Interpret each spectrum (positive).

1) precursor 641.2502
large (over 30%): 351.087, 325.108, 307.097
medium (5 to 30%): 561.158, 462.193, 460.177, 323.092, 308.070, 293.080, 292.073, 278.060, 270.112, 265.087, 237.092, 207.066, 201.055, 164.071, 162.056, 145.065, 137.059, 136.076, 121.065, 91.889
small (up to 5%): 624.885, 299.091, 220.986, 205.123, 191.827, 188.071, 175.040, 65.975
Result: Likely formula C36H36N2O9 ([M+H]+, ion C36H37N2O9+). Class: 2-arylbenzofuran flavonoids. RT = 7.9 min.
Possible structures for C36H36N2O9 [M+H]+ (probability): COc1cc(C2Oc3c(OC)cc(C=CC(=O)NCC(O)c4ccc(O)cc4)cc3C2C(=O)NCCc2ccc(O)cc2)ccc1O (in silico) (6%); COc1cc(C2Oc3c(OC)cc(C=CC(=O)NCCc4ccc(O)cc4)cc3C2C(=O)NCC(O)c2ccc(O)cc2)ccc1O (in silico) (6%); other (88%)
Peak assignments: 462.193: C27H28NO6+; 460.177: C27H26NO6+; 351.087: C20H15O6+; 325.108: C19H17O5+; 323.092: C19H15O5+; 307.097: C19H15O4+; 299.091: C17H15O5+; 292.073: C18H12O4+•; 270.112: C16H16NO3+; 265.087: C17H13O3+; 207.066: C11H11O4+; 205.123: C13H17O2+; 201.055: C12H9O3+; 188.071: C11H10NO2+; 175.040: C10H7O3+; 164.071: C9H10NO2+; 162.056: C9H8NO2+; 145.065: C10H9O+; 137.059: C8H9O2+; 136.076: C8H10NO+; 121.065: C8H9O+

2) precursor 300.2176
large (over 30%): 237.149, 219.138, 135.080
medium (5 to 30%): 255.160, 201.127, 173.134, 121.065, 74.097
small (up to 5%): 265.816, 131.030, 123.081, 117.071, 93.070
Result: Ion formula C16H30NO4+; adduct and structure open. RT = 8.0 min.
Peak assignments: 237.149: C14H21O3+; 219.138: C14H19O2+; 201.127: C14H17O+; 173.134: C13H17+; 135.080: C9H11O+; 123.081: C8H11O+; 121.065: C8H9O+; 117.071: C9H9+; 93.070: C7H9+; 74.097: C4H12N+

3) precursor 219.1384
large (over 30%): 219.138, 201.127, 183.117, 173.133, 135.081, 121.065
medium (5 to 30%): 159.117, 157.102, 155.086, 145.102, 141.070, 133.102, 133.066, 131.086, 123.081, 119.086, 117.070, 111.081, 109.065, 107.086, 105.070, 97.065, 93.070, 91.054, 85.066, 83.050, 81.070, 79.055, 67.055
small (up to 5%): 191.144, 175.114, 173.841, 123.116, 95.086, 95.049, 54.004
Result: Ion formula C14H19O2+; adduct and structure open. Co-elutes with scan 2, which gives this ion as a fragment: possibly formed in the source. RT = 8.0 min.
Peak assignments: 219.138: C14H19O2+ precursor; 201.127: C14H17O+; 191.144: C13H19O+; 183.117: C14H15+; 173.133: C13H17+; 159.117: C12H15+; 157.102: C12H13+; 155.086: C12H11+; 145.102: C11H13+; 141.070: C11H9+; 135.081: C9H11O+; 133.102: C10H13+; 133.066: C9H9O+; 131.086: C10H11+; 123.116: C9H15+; 123.081: C8H11O+; 121.065: C8H9O+; 119.086: C9H11+; 117.070: C9H9+; 111.081: C7H11O+; 109.065: C7H9O+; 107.086: C8H11+; 105.070: C8H9+; 97.065: C6H9O+; 95.086: C7H11+; 95.049: C6H7O+; 93.070: C7H9+; 91.054: C7H7+; 85.066: C5H9O+; 83.050: C5H7O+; 81.070: C6H9+; 79.055: C6H7+; 67.055: C5H7+

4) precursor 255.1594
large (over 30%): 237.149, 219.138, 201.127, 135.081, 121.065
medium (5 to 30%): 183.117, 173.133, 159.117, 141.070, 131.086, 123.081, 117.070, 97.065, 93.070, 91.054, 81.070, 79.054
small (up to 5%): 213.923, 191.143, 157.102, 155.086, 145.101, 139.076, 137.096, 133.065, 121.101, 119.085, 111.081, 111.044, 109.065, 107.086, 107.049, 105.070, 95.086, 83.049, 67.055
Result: Likely formula C14H22O4 ([M+H]+, ion C14H23O4+). RT = 8.0 min.
Peak assignments: 237.149: C14H21O3+; 219.138: C14H19O2+; 201.127: C14H17O+; 191.143: C13H19O+; 183.117: C14H15+; 173.133: C13H17+; 159.117: C12H15+; 141.070: C11H9+; 139.076: C8H11O2+; 137.096: C9H13O+; 135.081: C9H11O+; 131.086: C10H11+; 123.081: C8H11O+; 121.065: C8H9O+; 117.070: C9H9+; 97.065: C6H9O+; 95.086: C7H11+; 93.070: C7H9+; 91.054: C7H7+; 81.070: C6H9+; 79.054: C6H7+

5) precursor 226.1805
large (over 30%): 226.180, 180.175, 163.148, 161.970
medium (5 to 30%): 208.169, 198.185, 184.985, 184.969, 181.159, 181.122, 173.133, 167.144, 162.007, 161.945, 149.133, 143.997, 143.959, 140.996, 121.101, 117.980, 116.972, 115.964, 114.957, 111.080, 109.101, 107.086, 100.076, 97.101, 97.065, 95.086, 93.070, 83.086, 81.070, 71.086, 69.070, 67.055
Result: Ion formula C13H24NO2+; adduct and structure open. RT = 8.0 min.
Possible structures (probability): 13-amino-13-oxotridecanoic acid, NC(=O)CCCCCCCCCCCC(=O)O as [M+H-H2O]+ (in silico) (9%); azacyclotetradecane-2,14-dione, O=C1CCCCCCCCCCCC(=O)N1 as [M+H]+ (5%); other (86%)
Peak assignments: 226.180: C13H24NO2+ precursor; 208.169: C13H22NO+; 198.185: C12H24NO+; 181.159: C12H21O+; 181.122: C11H17O2+; 180.175: C12H22N+; 173.133: C13H17+; 167.144: C11H19O+; 163.148: C12H19+; 149.133: C11H17+; 121.101: C9H13+; 111.080: C7H11O+; 109.101: C8H13+; 107.086: C8H11+; 100.076: C5H10NO+; 97.101: C7H13+; 97.065: C6H9O+; 95.086: C7H11+; 93.070: C7H9+; 83.086: C6H11+; 81.070: C6H9+; 71.086: C5H11+; 69.070: C5H9+; 67.055: C5H7+

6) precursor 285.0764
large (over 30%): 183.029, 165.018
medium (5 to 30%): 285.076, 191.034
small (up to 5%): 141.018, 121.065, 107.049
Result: Likely formula C16H12O5 ([M+H]+, ion C16H13O5+). RT = 8.0 min.
Peak assignments: 285.076: C16H13O5+ precursor; 191.034: C10H7O4+; 183.029: C8H7O5+; 165.018: C8H5O4+

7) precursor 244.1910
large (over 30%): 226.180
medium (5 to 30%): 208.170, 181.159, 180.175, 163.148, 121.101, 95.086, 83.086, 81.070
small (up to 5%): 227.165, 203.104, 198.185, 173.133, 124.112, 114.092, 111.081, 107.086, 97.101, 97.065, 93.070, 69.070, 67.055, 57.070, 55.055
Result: Likely formula C13H25NO3 ([M+H]+, ion C13H26NO3+). Class: Fatty Acyls. RT = 8.1 min.
Possible structures for C13H25NO3 [M+H]+ (probability): 13-amino-13-oxotridecanoic acid, NC(=O)CCCCCCCCCCCC(=O)O (in silico) (21%); other (79%)
Peak assignments: 226.180: C13H24NO2+; 208.170: C13H22NO+; 198.185: C12H24NO+; 181.159: C12H21O+; 180.175: C12H22N+; 173.133: C13H17+; 163.148: C12H19+; 121.101: C9H13+; 107.086: C8H11+; 97.101: C7H13+; 95.086: C7H11+; 83.086: C6H11+; 81.070: C6H9+

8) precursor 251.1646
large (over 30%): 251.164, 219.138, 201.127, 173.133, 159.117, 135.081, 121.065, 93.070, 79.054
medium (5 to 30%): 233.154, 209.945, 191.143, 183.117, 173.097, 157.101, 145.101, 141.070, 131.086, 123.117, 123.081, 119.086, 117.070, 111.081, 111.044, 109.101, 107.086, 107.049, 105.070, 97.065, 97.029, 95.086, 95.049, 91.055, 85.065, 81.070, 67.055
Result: Ion formula C15H23O3+; adduct and structure open. RT = 8.1 min.
Peak assignments: 251.164: C15H23O3+ precursor; 233.154: C15H21O2+; 219.138: C14H19O2+; 201.127: C14H17O+; 191.143: C13H19O+; 183.117: C14H15+; 173.133: C13H17+; 159.117: C12H15+; 157.101: C12H13+; 145.101: C11H13+; 135.081: C9H11O+; 131.086: C10H11+; 123.117: C9H15+; 123.081: C8H11O+; 121.065: C8H9O+; 119.086: C9H11+; 117.070: C9H9+; 111.081: C7H11O+; 111.044: C6H7O2+; 109.101: C8H13+; 107.086: C8H11+; 107.049: C7H7O+; 105.070: C8H9+; 97.065: C6H9O+; 97.029: C5H5O2+; 95.086: C7H11+; 95.049: C6H7O+; 93.070: C7H9+; 91.055: C7H7+; 85.065: C5H9O+; 81.070: C6H9+; 79.054: C6H7+; 67.055: C5H7+

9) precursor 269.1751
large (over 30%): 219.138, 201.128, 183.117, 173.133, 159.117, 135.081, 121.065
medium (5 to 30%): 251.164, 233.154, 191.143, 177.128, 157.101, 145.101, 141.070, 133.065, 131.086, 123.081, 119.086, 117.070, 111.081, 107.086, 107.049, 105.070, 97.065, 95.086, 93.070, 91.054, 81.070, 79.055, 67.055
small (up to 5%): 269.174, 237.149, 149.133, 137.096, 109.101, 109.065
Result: Ion formula C15H25O4+; adduct and structure open. RT = 8.1 min.
Peak assignments: 269.174: C15H25O4+ precursor; 251.164: C15H23O3+; 237.149: C14H21O3+; 233.154: C15H21O2+; 219.138: C14H19O2+; 201.128: C14H17O+; 191.143: C13H19O+; 183.117: C14H15+; 177.128: C12H17O+; 173.133: C13H17+; 159.117: C12H15+; 157.101: C12H13+; 149.133: C11H17+; 145.101: C11H13+; 141.070: C11H9+; 137.096: C9H13O+; 135.081: C9H11O+; 133.065: C9H9O+; 131.086: C10H11+; 123.081: C8H11O+; 121.065: C8H9O+; 119.086: C9H11+; 117.070: C9H9+; 111.081: C7H11O+; 109.101: C8H13+; 109.065: C7H9O+; 107.086: C8H11+; 107.049: C7H7O+; 105.070: C8H9+; 97.065: C6H9O+; 95.086: C7H11+; 93.070: C7H9+; 91.054: C7H7+; 81.070: C6H9+; 79.055: C6H7+; 67.055: C5H7+

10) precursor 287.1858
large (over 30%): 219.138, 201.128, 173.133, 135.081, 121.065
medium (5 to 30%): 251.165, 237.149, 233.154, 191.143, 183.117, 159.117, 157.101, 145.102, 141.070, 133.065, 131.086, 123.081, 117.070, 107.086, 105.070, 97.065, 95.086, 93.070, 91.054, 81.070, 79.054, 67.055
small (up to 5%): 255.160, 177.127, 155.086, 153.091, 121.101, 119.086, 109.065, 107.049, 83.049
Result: Likely formula C15H26O5 ([M+H]+, ion C15H27O5+). RT = 8.1 min.
Peak assignments: 255.160: C14H23O4+; 251.165: C15H23O3+; 237.149: C14H21O3+; 233.154: C15H21O2+; 219.138: C14H19O2+; 201.128: C14H17O+; 191.143: C13H19O+; 183.117: C14H15+; 173.133: C13H17+; 159.117: C12H15+; 157.101: C12H13+; 153.091: C9H13O2+; 145.102: C11H13+; 141.070: C11H9+; 135.081: C9H11O+; 133.065: C9H9O+; 131.086: C10H11+; 123.081: C8H11O+; 121.101: C9H13+; 121.065: C8H9O+; 117.070: C9H9+; 107.086: C8H11+; 107.049: C7H7O+; 105.070: C8H9+; 97.065: C6H9O+; 95.086: C7H11+; 93.070: C7H9+; 91.054: C7H7+; 81.070: C6H9+; 79.054: C6H7+; 67.055: C5H7+

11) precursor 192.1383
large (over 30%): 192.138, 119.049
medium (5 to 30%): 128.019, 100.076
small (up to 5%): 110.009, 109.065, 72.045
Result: Ion formula C12H18NO+; adduct and structure open. Class: Benzene and substituted derivatives. RT = 8.2 min.
Peak assignments: 192.138: C12H18NO+ precursor; 119.049: C8H7O+; 100.076: C5H10NO+

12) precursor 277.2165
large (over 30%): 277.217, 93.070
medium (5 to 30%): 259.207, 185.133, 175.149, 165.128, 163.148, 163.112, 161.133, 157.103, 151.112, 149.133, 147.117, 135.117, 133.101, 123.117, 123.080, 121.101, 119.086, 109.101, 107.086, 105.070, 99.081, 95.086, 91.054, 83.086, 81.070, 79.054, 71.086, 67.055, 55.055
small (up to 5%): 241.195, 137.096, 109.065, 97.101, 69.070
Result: Ion formula C18H29O2+; adduct and structure open. RT = 8.2 min.
Peak assignments: 277.217: C18H29O2+ precursor; 259.207: C18H27O+; 241.195: C18H25+; 175.149: C13H19+; 165.128: C11H17O+; 163.148: C12H19+; 163.112: C11H15O+; 161.133: C12H17+; 151.112: C10H15O+; 149.133: C11H17+; 147.117: C11H15+; 137.096: C9H13O+; 135.117: C10H15+; 133.101: C10H13+; 123.117: C9H15+; 123.080: C8H11O+; 121.101: C9H13+; 119.086: C9H11+; 109.101: C8H13+; 109.065: C7H9O+; 107.086: C8H11+; 105.070: C8H9+; 99.081: C6H11O+; 97.101: C7H13+; 95.086: C7H11+; 93.070: C7H9+; 91.054: C7H7+; 83.086: C6H11+; 81.070: C6H9+; 79.054: C6H7+; 71.086: C5H11+; 69.070: C5H9+; 67.055: C5H7+; 55.055: C4H7+

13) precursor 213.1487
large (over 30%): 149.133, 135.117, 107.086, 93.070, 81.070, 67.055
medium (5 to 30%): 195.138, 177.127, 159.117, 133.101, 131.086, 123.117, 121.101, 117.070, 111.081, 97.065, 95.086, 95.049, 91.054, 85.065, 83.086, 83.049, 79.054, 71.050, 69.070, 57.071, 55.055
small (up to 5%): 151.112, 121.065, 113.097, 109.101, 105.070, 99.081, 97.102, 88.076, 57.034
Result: Ion formula C12H21O3+; adduct and structure open. RT = 8.2 min.
Peak assignments: 195.138: C12H19O2+; 177.127: C12H17O+; 159.117: C12H15+; 151.112: C10H15O+; 149.133: C11H17+; 135.117: C10H15+; 133.101: C10H13+; 131.086: C10H11+; 123.117: C9H15+; 121.101: C9H13+; 117.070: C9H9+; 111.081: C7H11O+; 109.101: C8H13+; 107.086: C8H11+; 105.070: C8H9+; 99.081: C6H11O+; 97.065: C6H9O+; 95.086: C7H11+; 95.049: C6H7O+; 93.070: C7H9+; 91.054: C7H7+; 85.065: C5H9O+; 83.086: C6H11+; 83.049: C5H7O+; 81.070: C6H9+; 79.054: C6H7+; 71.050: C4H7O+; 69.070: C5H9+; 67.055: C5H7+; 57.071: C4H9+; 55.055: C4H7+

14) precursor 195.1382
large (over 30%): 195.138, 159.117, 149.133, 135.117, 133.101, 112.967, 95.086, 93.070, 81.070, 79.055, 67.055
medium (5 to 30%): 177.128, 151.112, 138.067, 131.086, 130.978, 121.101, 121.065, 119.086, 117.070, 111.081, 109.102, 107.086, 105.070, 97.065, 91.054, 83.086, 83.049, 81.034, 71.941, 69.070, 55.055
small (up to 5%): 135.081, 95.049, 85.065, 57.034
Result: Ion formula C12H19O2+; adduct and structure open. RT = 8.2 min.
Peak assignments: 195.138: C12H19O2+ precursor; 177.128: C12H17O+; 159.117: C12H15+; 151.112: C10H15O+; 149.133: C11H17+; 135.117: C10H15+; 135.081: C9H11O+; 133.101: C10H13+; 131.086: C10H11+; 121.101: C9H13+; 121.065: C8H9O+; 119.086: C9H11+; 117.070: C9H9+; 111.081: C7H11O+; 109.102: C8H13+; 107.086: C8H11+; 105.070: C8H9+; 97.065: C6H9O+; 95.086: C7H11+; 95.049: C6H7O+; 93.070: C7H9+; 91.054: C7H7+; 85.065: C5H9O+; 83.086: C6H11+; 83.049: C5H7O+; 81.070: C6H9+; 81.034: C5H5O+; 79.055: C6H7+; 69.070: C5H9+; 67.055: C5H7+; 57.034: C3H5O+; 55.055: C4H7+

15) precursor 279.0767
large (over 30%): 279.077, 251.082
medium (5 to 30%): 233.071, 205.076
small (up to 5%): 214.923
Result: Likely formula C16H10N2O3 ([M+H]+, ion C16H11N2O3+). RT = 8.2 min.
Possible structures for C16H10N2O3 [M+H]+ (probability): 1-(furan-3-yl)-9H-pyrido[3,4-b]indole-3-carboxylic acid, O=C(O)c1cc2c([nH]c3ccccc32)c(-c2ccoc2)n1 (24%); Dehydroxymethylflazine, O=C(O)c1cc2c([nH]c3ccccc32)c(-c2ccco2)n1 (23%); O=C(O)C(=O)c1c[nH]c2c1ccc1c3ccccc3[nH]c12 (4%); 11-oxo-5,10-dihydroindolo[3,2-b]quinoline-9-carboxylic acid, O=C(O)c1cccc2c1[nH]c1c(=O)c3ccccc3[nH]c12 (3%); other (46%)
Peak assignments: 279.077: C16H11N2O3+ precursor; 251.082: C15H11N2O2+; 233.071: C15H9N2O+; 205.076: C14H9N2+

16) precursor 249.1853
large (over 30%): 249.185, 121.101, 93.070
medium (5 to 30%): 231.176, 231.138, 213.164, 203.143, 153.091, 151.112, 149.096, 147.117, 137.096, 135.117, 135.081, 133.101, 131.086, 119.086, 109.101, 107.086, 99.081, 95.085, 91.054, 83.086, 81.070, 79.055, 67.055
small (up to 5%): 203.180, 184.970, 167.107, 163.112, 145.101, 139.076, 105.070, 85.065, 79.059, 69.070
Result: Ion formula C16H25O2+; adduct and structure open. RT = 8.3 min.
Peak assignments: 249.185: C16H25O2+ precursor; 213.164: C16H21+; 203.180: C15H23+; 203.143: C14H19O+; 167.107: C10H15O2+; 163.112: C11H15O+; 153.091: C9H13O2+; 151.112: C10H15O+; 149.096: C10H13O+; 147.117: C11H15+; 145.101: C11H13+; 139.076: C8H11O2+; 137.096: C9H13O+; 135.117: C10H15+; 135.081: C9H11O+; 133.101: C10H13+; 131.086: C10H11+; 121.101: C9H13+; 119.086: C9H11+; 109.101: C8H13+; 107.086: C8H11+; 105.070: C8H9+; 99.081: C6H11O+; 95.085: C7H11+; 93.070: C7H9+; 91.054: C7H7+; 85.065: C5H9O+; 83.086: C6H11+; 81.070: C6H9+; 79.055: C6H7+; 69.070: C5H9+; 67.055: C5H7+

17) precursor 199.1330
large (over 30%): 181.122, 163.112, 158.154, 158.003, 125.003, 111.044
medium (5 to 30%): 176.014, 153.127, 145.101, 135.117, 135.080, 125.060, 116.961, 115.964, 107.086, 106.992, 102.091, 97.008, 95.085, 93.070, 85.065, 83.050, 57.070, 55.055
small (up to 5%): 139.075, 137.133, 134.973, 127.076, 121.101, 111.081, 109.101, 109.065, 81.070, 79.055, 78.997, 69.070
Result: Likely formula C11H18O3 ([M+H]+, ion C11H19O3+). RT = 8.4 min.
Peak assignments: 181.122: C11H17O2+; 163.112: C11H15O+; 153.127: C10H17O+; 145.101: C11H13+; 135.117: C10H15+; 135.080: C9H11O+; 125.060: C7H9O2+; 111.044: C6H7O2+; 107.086: C8H11+; 95.085: C7H11+; 93.070: C7H9+; 85.065: C5H9O+; 83.050: C5H7O+; 57.070: C4H9+; 55.055: C4H7+

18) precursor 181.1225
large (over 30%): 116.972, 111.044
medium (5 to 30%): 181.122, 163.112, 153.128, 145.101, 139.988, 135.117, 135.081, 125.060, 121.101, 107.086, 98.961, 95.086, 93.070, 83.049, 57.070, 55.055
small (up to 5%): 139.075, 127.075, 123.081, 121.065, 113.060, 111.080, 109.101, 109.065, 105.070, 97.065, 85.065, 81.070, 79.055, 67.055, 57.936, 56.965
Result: Ion formula C11H17O2+; adduct and structure open. Possibly an in-source product of scan 17. RT = 8.4 min.
Peak assignments: 181.122: C11H17O2+ precursor; 163.112: C11H15O+; 153.128: C10H17O+; 145.101: C11H13+; 139.075: C8H11O2+; 135.117: C10H15+; 135.081: C9H11O+; 125.060: C7H9O2+; 121.101: C9H13+; 111.080: C7H11O+; 111.044: C6H7O2+; 107.086: C8H11+; 95.086: C7H11+; 93.070: C7H9+; 85.065: C5H9O+; 83.049: C5H7O+; 81.070: C6H9+; 57.070: C4H9+; 55.055: C4H7+

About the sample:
MS platform: Q Exactive
Sample: method: reverse phase C18, positive ESI, Q Exactive; extract: methanol-water 1:1; material: Ketchup
Dataset: Burger ingredients common human diet
Accession: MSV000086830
